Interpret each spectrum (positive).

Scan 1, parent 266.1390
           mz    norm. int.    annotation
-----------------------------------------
      108.080             6     C7H10N+
      110.096             7     C7H12N+
      111.044             6     C6H7O2+
      114.055             6    C5H8NO2+
      134.096             8     C9H12N+
      136.075             9    C8H10NO+
      136.112             7     C9H14N+
      171.036             6
      176.107             8 C11H14NO+ loss of C3H6O3
      178.086             7 C10H12NO2+ loss of C4H8O2
      180.102            10 C10H14NO2+ loss of C4H6O2
      192.101             9 C11H14NO2+ loss of C3H6O2
      194.117            35 C11H16NO2+ loss of C3H4O2
      196.961             6
      202.085            10
      202.123             9 C13H16NO+ loss of CH2O2 + H2O
      204.103             6 C12H14NO2+ loss of C2H6O2
      206.082             9 C11H12NO3+ loss of C3H8O
      206.118            22 C12H16NO2+ loss of C2H4O2
      208.097            17 C11H14NO3+ loss of C3H6O
      220.098            15 C12H14NO3+ loss of C2H6O
      220.134            22 C13H18NO2+ loss of CH2O2
      230.083             7
      238.109             9
      248.055             6
      248.093            18
      248.129            22 C14H18NO3+ loss of H2O
      249.123            14
      266.140          1000 C14H20NO4+ (precursor)
ID: Ion formula C14H20NO4+; adduct and structure open. Confidence 1.00. RT = 1.1 min

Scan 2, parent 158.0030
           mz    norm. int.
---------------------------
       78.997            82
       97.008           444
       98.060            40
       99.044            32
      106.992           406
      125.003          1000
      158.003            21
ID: Unassigned. RT = 1.3 min

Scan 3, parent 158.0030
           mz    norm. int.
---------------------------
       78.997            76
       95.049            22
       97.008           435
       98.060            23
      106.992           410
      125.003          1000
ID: Not annotated. RT = 1.2 min

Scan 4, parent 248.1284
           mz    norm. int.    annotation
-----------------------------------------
       95.049             7      C6H7O+
      104.071             6   C4H10NO2+
      111.044             5     C6H7O2+
      112.075             7    C6H10NO+
      126.055             7    C6H8NO2+
      149.059             5 C9H9O2+ loss of C5H9NO
      158.097             7 C11H12N+ loss of C3H6O3
      160.112             8 C11H14N+ loss of C3H4O3
      174.091             5 C11H12NO+ loss of C3H6O2
      184.113             6 C13H14N+ loss of CH2O2 + H2O
      188.070             8 C11H10NO2+ loss of C3H8O
      188.106             6
      202.086            15 C12H12NO2+ loss of C2H6O
      202.123            11 C13H16NO+ loss of CH2O2
      204.113            19
      230.081            14
      230.119            25 C14H16NO2+ loss of H2O
      248.128          1000 C14H18NO3+ (precursor)
ID: Ion formula C14H18NO3+; adduct and structure open. Confidence 1.00. RT = 1.1 min

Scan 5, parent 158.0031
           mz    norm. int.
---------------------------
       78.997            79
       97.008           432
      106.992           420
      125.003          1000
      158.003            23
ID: Unknown. RT = 1.0 min

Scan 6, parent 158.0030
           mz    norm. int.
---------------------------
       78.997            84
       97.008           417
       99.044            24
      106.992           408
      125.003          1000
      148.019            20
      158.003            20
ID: Not annotated. RT = 1.1 min

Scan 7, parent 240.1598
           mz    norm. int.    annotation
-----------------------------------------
       78.957             6
       95.049             9      C6H7O+
       96.044             7     C5H6NO+
       97.028            11     C5H5O2+
       98.060            10     C5H8NO+
       99.044            11     C5H7O2+
      110.060             8     C6H8NO+
      111.044            19     C6H7O2+
      112.076             6    C6H10NO+
      138.091             7    C8H12NO+
      150.091             6 C9H12NO+ loss of C4H10O2
      150.129             8 C10H16N+ loss of C3H6O3
      155.035             8
      166.123            10 C10H16NO+ loss of C3H6O2
      167.082             7
      176.071            10
      178.087            13 C10H12NO2+ loss of C3H10O
      180.138            18 C11H18NO+ loss of C2H4O2
      181.097            13
      181.146            17
      182.117            19 C10H16NO2+ loss of C3H6O
      187.014             7
      194.081            18
      194.099            10
      194.117            16 C11H16NO2+ loss of C2H6O
      194.154            11 C12H20NO+ loss of CH2O2
      195.112            10
      204.065            11
      209.091             6
      216.968             7
      222.075            32
      222.113            22
      222.148            37 C13H20NO2+ loss of H2O
      222.184             6
      223.108            15
      240.159          1000 C13H22NO3+ (precursor)
ID: Ion formula C13H22NO3+; adduct and structure open. Confidence 0.90. RT = 1.1 min

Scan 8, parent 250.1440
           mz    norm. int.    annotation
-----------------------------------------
       98.060            11     C5H8NO+
      100.076             7    C5H10NO+
      111.044             8     C6H7O2+
      116.047             6
      120.851             6
      124.076            24    C7H10NO+
      126.055             8    C6H8NO2+
      141.055            11     C7H9O3+
      146.097            12    C10H12N+
      160.075            10
      160.112            10 C11H14N+ loss of C3H6O3
      162.092            11 C10H12NO+ loss of C4H8O2
      176.070             9
      176.107             8 C11H14NO+ loss of C3H6O2
      186.092            14 C12H12NO+ loss of C2H8O2
      188.107            20 C12H14NO+ loss of C2H6O2
      189.078             9 C11H11NO2+•
      190.087            14 C11H12NO2+ loss of C3H8O
      190.123             9 C12H16NO+ loss of C2H4O2
      192.103             8
      204.102            87 C12H14NO2+ loss of C2H6O
      204.139             9 C13H18NO+ loss of CH2O2
      206.116            31
      214.088             9
      214.123            11 C14H16NO+ loss of 2 H2O
      222.113            26 C12H16NO3+ loss of C2H4
      232.097            83
      232.133            42 C14H18NO2+ loss of H2O
      233.093             8
      233.131             7
      250.144          1000 C14H20NO3+ (precursor)
ID: Ion formula C14H20NO3+; adduct and structure open. Confidence 1.00. RT = 1.1 min

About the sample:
Source given for the study: environmental samples
Mass spectrometer: Q Exactive
Study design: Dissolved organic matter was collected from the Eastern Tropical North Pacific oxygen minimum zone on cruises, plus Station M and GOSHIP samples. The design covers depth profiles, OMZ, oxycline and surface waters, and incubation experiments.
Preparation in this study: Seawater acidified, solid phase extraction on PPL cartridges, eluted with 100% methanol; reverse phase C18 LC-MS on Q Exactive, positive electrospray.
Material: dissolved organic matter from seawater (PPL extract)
Extract: solid phase extraction (PPL), methanol
Method: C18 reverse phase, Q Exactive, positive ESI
Project: Lab ETNP 2017 and 2018
Repository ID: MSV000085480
